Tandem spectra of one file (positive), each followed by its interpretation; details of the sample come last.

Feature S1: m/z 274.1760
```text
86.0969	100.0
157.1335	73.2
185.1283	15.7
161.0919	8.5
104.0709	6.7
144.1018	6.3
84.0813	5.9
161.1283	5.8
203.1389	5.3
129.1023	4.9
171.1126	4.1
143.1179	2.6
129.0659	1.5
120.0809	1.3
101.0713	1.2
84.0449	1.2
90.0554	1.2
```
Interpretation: Ion C12H24N3O4+, likely [M+H]+ of C12H23N3O4; structure open. Likely class: Polypeptides. Confidence 0.98. It comes off at 138 s.
Ranked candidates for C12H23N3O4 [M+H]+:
- 0.16 Leu-Ala-Ala, CC(C)CC(N)C(=O)NC(C)C(=O)NC(C)C(=O)O
- 0.15 Ile-Ala-Ala, CCC(C)C(N)C(=O)NC(C)C(=O)NC(C)C(=O)O
- 0.69 something else
Peak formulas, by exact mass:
- 203.1389: C9H19N2O3+ loss of C3H5NO
- 185.1283: C9H17N2O2+ loss of C3H7NO2
- 171.1126: C8H15N2O2+ loss of C4H9NO2
- 161.1283: C7H17N2O2+ loss of C5H7NO2
- 161.0919: C6H13N2O3+ loss of C6H11NO
- 157.1335: C8H17N2O+ loss of C4H7NO3
- 144.1018: C7H14NO2+ loss of C5H10N2O2
- 129.1023: C6H13N2O+ loss of C6H11NO3
- 104.0709: C4H10NO2+ loss of C8H14N2O2
- 86.0969: C5H12N+ loss of C7H12N2O4
- 84.0813: C5H10N+ loss of C7H14N2O4

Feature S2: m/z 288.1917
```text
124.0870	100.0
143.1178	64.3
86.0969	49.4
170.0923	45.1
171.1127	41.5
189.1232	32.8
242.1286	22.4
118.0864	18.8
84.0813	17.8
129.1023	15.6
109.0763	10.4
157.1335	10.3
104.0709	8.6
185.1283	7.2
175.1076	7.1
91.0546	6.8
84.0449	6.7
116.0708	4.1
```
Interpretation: Ion C13H26N3O4+, likely [M+H]+ of C13H25N3O4; structure open. Confidence 0.99. It comes off at 138 s.
Peak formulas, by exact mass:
- 189.1232: C8H17N2O3+ loss of C5H9NO
- 185.1283: C9H17N2O2+ loss of C4H9NO2
- 175.1076: C7H15N2O3+ loss of C6H11NO
- 171.1127: C8H15N2O2+ loss of C5H11NO2
- 170.0923: C7H12N3O2+ loss of C6H14O2
- 157.1335: C8H17N2O+ loss of C5H9NO3
- 143.1178: C7H15N2O+ loss of C6H11NO3
- 129.1023: C6H13N2O+ loss of C7H13NO3
- 124.0870: C6H10N3+ loss of C7H16O4
- 118.0864: C5H12NO2+ loss of C8H14N2O2
- 116.0708: C5H10NO2+ loss of C8H16N2O2
- 109.0763: C6H9N2+ loss of C7H17NO4
- 104.0709: C4H10NO2+ loss of C9H16N2O2
- 91.0546: C7H7+ loss of C6H19N3O4
- 86.0969: C5H12N+
- 84.0813: C5H10N+
- 84.0449: C4H6NO+

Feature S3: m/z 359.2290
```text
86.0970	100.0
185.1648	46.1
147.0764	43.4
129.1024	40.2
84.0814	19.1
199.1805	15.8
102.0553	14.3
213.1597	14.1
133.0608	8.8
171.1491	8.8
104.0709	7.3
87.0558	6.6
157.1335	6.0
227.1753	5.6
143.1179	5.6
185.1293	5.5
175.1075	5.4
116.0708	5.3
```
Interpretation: Ion C16H31N4O5+, likely [M+H]+ of C16H30N4O5; structure open. Likely class: Polypeptides. Confidence 0.93. It comes off at 139 s.
Peak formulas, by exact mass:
- 227.1753: C12H23N2O2+ loss of C4H8N2O3
- 213.1597: C11H21N2O2+ loss of C5H10N2O3
- 199.1805: C11H23N2O+ loss of C5H8N2O4
- 185.1648: C10H21N2O+ loss of C6H10N2O4
- 185.1293: C9H17N2O2+ loss of C7H14N2O3
- 175.1075: C7H15N2O3+ loss of C9H16N2O2
- 171.1491: C9H19N2O+ loss of C7H12N2O4
- 157.1335: C8H17N2O+
- 147.0764: C5H11N2O3+
- 143.1179: C7H15N2O+
- 133.0608: C4H9N2O3+
- 129.1024: C6H13N2O+
- 116.0708: C5H10NO2+
- 104.0709: C4H10NO2+
- 102.0553: C4H8NO2+
- 87.0558: C3H7N2O+
- 86.0970: C5H12N+
- 84.0814: C5H10N+

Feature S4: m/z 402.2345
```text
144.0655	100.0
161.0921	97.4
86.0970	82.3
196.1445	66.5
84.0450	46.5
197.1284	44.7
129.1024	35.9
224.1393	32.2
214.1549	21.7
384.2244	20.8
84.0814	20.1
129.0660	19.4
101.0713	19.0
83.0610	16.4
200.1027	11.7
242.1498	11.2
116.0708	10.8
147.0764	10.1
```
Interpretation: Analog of glutaminylleucyllysine (CC(C)CC(NC(=O)C(N)CCC(N)=O)C(=O)NC(CCCCN)C(=O)O); mass difference +13.9793, +O -H2. Formula C17H31N5O6, [M+H]+. The formula is firmer than the structure. It comes off at 139 s.
Peak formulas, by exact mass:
- 384.2244: C17H30N5O5+ loss of H2O
- 242.1498: C11H20N3O3+ loss of C6H12N2O3
- 224.1393: C11H18N3O2+ loss of C6H14N2O4
- 214.1549: C10H20N3O2+ loss of C7H12N2O4
- 197.1284: C10H17N2O2+
- 196.1445: C10H18N3O+
- 161.0921: C6H13N2O3+
- 147.0764: C5H11N2O3+
- 144.0655: C6H10NO3+
- 129.1024: C6H13N2O+
- 129.0660: C5H9N2O2+
- 116.0708: C5H10NO2+
- 101.0713: C4H9N2O+
- 86.0970: C5H12N+
- 84.0814: C5H10N+
- 84.0450: C4H6NO+
- 83.0610: C4H7N2+

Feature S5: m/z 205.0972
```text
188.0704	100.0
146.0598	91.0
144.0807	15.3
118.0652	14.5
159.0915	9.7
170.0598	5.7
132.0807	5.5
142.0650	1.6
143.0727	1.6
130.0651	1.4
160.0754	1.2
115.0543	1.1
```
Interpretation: Level 2: Tryptophan | C11H12N2O2 | [M+H]+ | NC(Cc1c[nH]c2ccccc12)C(=O)O Could also be O=C(O)CNCc1c[nH]c2ccccc12. Class: Indoles and derivatives. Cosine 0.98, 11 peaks. It comes off at 141 s.
Peak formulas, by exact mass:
- 188.0704: C11H10NO2+ loss of NH3
- 170.0598: C11H8NO+ loss of H2O + NH3
- 160.0754: C10H10NO+ loss of CH3NO
- 159.0915: C10H11N2+ loss of CH2O2
- 146.0598: C9H8NO+ loss of C2H5NO
- 144.0807: C10H10N+ loss of CH3NO2
- 142.0650: C10H8N+ loss of CH5NO2
- 132.0807: C9H10N+ loss of C2H3NO2
- 130.0651: C9H8N+ loss of C2H5NO2
- 118.0652: C8H8N+ loss of C3H5NO2
- 115.0543: C9H7+ loss of C2H6N2O2

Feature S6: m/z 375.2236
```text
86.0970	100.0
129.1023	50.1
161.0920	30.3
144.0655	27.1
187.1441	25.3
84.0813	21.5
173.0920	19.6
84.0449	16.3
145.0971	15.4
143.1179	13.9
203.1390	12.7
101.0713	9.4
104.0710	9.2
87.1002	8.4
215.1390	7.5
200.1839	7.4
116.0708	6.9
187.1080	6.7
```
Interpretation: Ion C16H31N4O6+, likely [M+H]+ of C16H30N4O6; structure open. Confidence 0.93. It comes off at 143 s.
Peak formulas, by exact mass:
- 215.1390: C10H19N2O3+ loss of C6H12N2O3
- 203.1390: C9H19N2O3+ loss of C7H12N2O3
- 187.1441: C9H19N2O2+ loss of C7H12N2O4
- 187.1080: C8H15N2O3+ loss of C8H16N2O3
- 173.0920: C7H13N2O3+
- 161.0920: C6H13N2O3+
- 145.0971: C6H13N2O2+
- 144.0655: C6H10NO3+
- 143.1179: C7H15N2O+
- 129.1023: C6H13N2O+
- 116.0708: C5H10NO2+
- 104.0710: C4H10NO2+
- 101.0713: C4H9N2O+
- 86.0970: C5H12N+
- 84.0813: C5H10N+
- 84.0449: C4H6NO+

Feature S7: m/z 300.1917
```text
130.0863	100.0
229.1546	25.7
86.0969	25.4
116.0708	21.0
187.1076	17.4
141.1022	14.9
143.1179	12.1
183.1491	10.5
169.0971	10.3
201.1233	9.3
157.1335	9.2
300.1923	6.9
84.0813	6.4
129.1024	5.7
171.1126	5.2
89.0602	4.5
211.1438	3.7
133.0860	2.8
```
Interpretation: Ion C14H26N3O4+, likely [M+H]+ of C14H25N3O4; structure open. Confidence 0.95. It comes off at 144 s.
Peak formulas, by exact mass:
- 300.1923: C14H26N3O4+ (precursor)
- 229.1546: C11H21N2O3+ loss of C3H5NO
- 201.1233: C9H17N2O3+ loss of C5H9NO
- 187.1076: C8H15N2O3+ loss of C6H11NO
- 183.1491: C10H19N2O+ loss of C4H7NO3
- 171.1126: C8H15N2O2+ loss of C6H11NO2
- 169.0971: C8H13N2O2+ loss of C6H13NO2
- 157.1335: C8H17N2O+ loss of C6H9NO3
- 143.1179: C7H15N2O+ loss of C7H11NO3
- 141.1022: C7H13N2O+ loss of C7H13NO3
- 130.0863: C6H12NO2+ loss of C8H14N2O2
- 129.1024: C6H13N2O+ loss of C8H13NO3
- 116.0708: C5H10NO2+ loss of C9H16N2O2
- 86.0969: C5H12N+
- 84.0813: C5H10N+

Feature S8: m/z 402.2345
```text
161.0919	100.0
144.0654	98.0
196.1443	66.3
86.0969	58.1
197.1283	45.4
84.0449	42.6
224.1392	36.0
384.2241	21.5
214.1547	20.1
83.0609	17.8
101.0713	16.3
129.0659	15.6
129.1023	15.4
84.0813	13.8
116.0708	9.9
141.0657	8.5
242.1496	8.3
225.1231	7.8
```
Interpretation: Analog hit: glutaminylleucyllysine | CC(C)CC(NC(=O)C(N)CCC(N)=O)C(=O)NC(CCCCN)C(=O)O | [M+H]+ | delta +13.9793 | +O -H2. Ion C17H32N5O6+, neutral C17H31N5O6. The formula is firmer than the structure. It comes off at 145 s.
Peak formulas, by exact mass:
- 384.2241: C17H30N5O5+ loss of H2O
- 242.1496: C11H20N3O3+ loss of C6H12N2O3
- 225.1231: C11H17N2O3+ loss of C6H15N3O3
- 224.1392: C11H18N3O2+ loss of C6H14N2O4
- 214.1547: C10H20N3O2+ loss of C7H12N2O4
- 197.1283: C10H17N2O2+
- 196.1443: C10H18N3O+
- 161.0919: C6H13N2O3+
- 144.0654: C6H10NO3+
- 141.0657: C6H9N2O2+
- 129.1023: C6H13N2O+
- 129.0659: C5H9N2O2+
- 116.0708: C5H10NO2+
- 101.0713: C4H9N2O+
- 86.0969: C5H12N+
- 84.0813: C5H10N+
- 84.0449: C4H6NO+
- 83.0609: C4H7N2+

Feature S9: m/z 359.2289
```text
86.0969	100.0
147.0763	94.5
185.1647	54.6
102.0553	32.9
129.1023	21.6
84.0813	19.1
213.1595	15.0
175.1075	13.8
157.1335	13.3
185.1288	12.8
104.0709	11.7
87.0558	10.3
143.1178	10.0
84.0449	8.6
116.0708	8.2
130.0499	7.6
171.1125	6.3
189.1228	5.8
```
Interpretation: Ion C16H31N4O5+, likely [M+H]+ of C16H30N4O5; structure open. Confidence 0.93. It comes off at 146 s.
Peak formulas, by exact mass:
- 213.1595: C11H21N2O2+ loss of C5H10N2O3
- 189.1228: C8H17N2O3+ loss of C8H14N2O2
- 185.1647: C10H21N2O+ loss of C6H10N2O4
- 185.1288: C9H17N2O2+ loss of C7H14N2O3
- 175.1075: C7H15N2O3+ loss of C9H16N2O2
- 171.1125: C8H15N2O2+ loss of C8H16N2O3
- 157.1335: C8H17N2O+
- 147.0763: C5H11N2O3+
- 143.1178: C7H15N2O+
- 130.0499: C5H8NO3+
- 129.1023: C6H13N2O+
- 116.0708: C5H10NO2+
- 104.0709: C4H10NO2+
- 102.0553: C4H8NO2+
- 87.0558: C3H7N2O+
- 86.0969: C5H12N+
- 84.0813: C5H10N+
- 84.0449: C4H6NO+

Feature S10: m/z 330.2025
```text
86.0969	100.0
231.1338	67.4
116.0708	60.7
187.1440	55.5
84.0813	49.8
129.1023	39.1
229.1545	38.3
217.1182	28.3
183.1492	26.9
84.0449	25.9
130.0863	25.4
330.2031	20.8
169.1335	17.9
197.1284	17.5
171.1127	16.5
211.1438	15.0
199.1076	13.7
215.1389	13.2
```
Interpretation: Ion C15H28N3O5+, likely [M+H]+ of C15H27N3O5; structure open. Confidence 0.99. It comes off at 146 s.
Peak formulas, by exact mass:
- 330.2031: C15H28N3O5+ (precursor)
- 231.1338: C10H19N2O4+ loss of C5H9NO
- 229.1545: C11H21N2O3+ loss of C4H7NO2
- 217.1182: C9H17N2O4+ loss of C6H11NO
- 215.1389: C10H19N2O3+ loss of C5H9NO2
- 211.1438: C11H19N2O2+ loss of C4H9NO3
- 199.1076: C9H15N2O3+ loss of C6H13NO2
- 197.1284: C10H17N2O2+ loss of C5H11NO3
- 187.1440: C9H19N2O2+ loss of C6H9NO3
- 183.1492: C10H19N2O+ loss of C5H9NO4
- 171.1127: C8H15N2O2+ loss of C7H13NO3
- 169.1335: C9H17N2O+ loss of C6H11NO4
- 130.0863: C6H12NO2+
- 129.1023: C6H13N2O+
- 116.0708: C5H10NO2+
- 86.0969: C5H12N+
- 84.0813: C5H10N+
- 84.0449: C4H6NO+

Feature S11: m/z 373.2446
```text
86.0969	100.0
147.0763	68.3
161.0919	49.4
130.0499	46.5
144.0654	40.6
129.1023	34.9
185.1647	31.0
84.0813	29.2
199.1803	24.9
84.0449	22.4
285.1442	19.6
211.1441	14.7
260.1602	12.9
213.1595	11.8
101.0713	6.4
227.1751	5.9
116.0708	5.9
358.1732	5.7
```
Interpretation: Ion C17H33N4O5+, likely [M+H]+ of C17H32N4O5; structure open. Confidence 0.97. It comes off at 146 s.
Peak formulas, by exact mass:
- 285.1442: C13H21N2O5+ loss of C4H12N2
- 260.1602: C11H22N3O4+ loss of C6H11NO
- 227.1751: C12H23N2O2+ loss of C5H10N2O3
- 213.1595: C11H21N2O2+ loss of C6H12N2O3
- 211.1441: C11H19N2O2+ loss of C6H14N2O3
- 199.1803: C11H23N2O+ loss of C6H10N2O4
- 185.1647: C10H21N2O+ loss of C7H12N2O4
- 161.0919: C6H13N2O3+
- 147.0763: C5H11N2O3+
- 144.0654: C6H10NO3+
- 130.0499: C5H8NO3+
- 129.1023: C6H13N2O+
- 116.0708: C5H10NO2+
- 101.0713: C4H9N2O+
- 86.0969: C5H12N+
- 84.0813: C5H10N+
- 84.0449: C4H6NO+

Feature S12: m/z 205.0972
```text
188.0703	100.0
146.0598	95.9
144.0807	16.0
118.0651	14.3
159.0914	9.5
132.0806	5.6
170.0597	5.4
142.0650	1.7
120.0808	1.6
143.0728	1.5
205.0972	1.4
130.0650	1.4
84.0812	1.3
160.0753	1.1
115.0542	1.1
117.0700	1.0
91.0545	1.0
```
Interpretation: [M+H]+ of Tryptophan (C11H12N2O2); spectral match. c1(CC(N)C(=O)O)c[nH]c2ccccc12 Alternative with the same formula: O=C(O)CNCc1c[nH]c2ccccc12. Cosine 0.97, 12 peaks. It comes off at 147 s.
Peak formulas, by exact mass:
- 205.0972: C11H13N2O2+ (precursor)
- 188.0703: C11H10NO2+ loss of NH3
- 170.0597: C11H8NO+ loss of H2O + NH3
- 160.0753: C10H10NO+ loss of CH3NO
- 159.0914: C10H11N2+ loss of CH2O2
- 146.0598: C9H8NO+ loss of C2H5NO
- 144.0807: C10H10N+ loss of CH3NO2
- 142.0650: C10H8N+ loss of CH5NO2
- 132.0806: C9H10N+ loss of C2H3NO2
- 130.0650: C9H8N+ loss of C2H5NO2
- 118.0651: C8H8N+ loss of C3H5NO2
- 117.0700: C9H9+ loss of C2H4N2O2
- 115.0542: C9H7+ loss of C2H6N2O2
- 91.0545: C7H7+ loss of C4H6N2O2

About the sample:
Source given for the study: environmental samples
Mass spectrometer: Q Exactive
Study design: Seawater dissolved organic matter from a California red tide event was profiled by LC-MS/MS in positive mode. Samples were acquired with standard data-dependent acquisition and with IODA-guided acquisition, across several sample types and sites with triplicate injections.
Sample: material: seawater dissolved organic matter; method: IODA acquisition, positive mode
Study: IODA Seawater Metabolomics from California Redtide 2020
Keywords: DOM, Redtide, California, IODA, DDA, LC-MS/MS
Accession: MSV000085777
